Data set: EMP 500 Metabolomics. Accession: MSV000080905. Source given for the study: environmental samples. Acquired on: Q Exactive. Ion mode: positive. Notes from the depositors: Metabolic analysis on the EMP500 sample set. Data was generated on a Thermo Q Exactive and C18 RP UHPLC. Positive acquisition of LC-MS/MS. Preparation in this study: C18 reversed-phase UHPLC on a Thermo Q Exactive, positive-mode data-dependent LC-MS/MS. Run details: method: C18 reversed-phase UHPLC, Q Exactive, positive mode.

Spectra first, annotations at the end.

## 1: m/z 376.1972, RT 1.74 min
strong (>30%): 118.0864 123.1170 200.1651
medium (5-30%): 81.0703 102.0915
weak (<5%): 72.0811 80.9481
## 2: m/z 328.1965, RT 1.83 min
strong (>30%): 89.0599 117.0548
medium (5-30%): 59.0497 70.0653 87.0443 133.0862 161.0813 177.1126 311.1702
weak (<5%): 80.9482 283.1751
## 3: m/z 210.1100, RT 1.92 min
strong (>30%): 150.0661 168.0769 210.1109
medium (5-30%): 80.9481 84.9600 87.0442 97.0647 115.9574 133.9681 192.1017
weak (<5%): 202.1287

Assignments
1 (376.1972): C17H30NO8+; most likely C17H29NO8 as [M+H]+. No structure assigned. Confidence 0.92.
Peak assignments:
- 200.1651 = C11H22NO2+
- 123.1170 = C9H15+
- 118.0864 = C5H12NO2+
- 102.0915 = C5H12NO+
- 81.0703 = C6H9+
- 72.0811 = C4H10N+
2 (328.1965): C13H30NO8+; most likely C13H26O8 as [M+NH4]+. No structure assigned.
Chance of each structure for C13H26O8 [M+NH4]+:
- O=COCCOCCOCCOCCOCCOCCO, p=0.45
- COC(=O)COCCOCCOCCOCCOCCO, p=0.11
- none of these, p=0.44
Peak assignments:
- 311.1702 = C13H27O8+ (loss of NH3)
- 283.1751 = C12H27O7+ (loss of CH3NO)
- 177.1126 = C8H17O4+
- 161.0813 = C7H13O4+
- 133.0862 = C6H13O3+
- 117.0548 = C5H9O3+
- 89.0599 = C4H9O2+
- 87.0443 = C4H7O2+
- 59.0497 = C3H7O+
3 (210.1100): C9H17NNaO3+; most likely C9H17NO3 as [M+Na]+. No structure assigned. Another ion of the same compound would help confirm this.
Peak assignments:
- 210.1109 = C9H17NNaO3+ (precursor)
- 97.0647 = C6H9O+
- 87.0442 = C4H7O2+
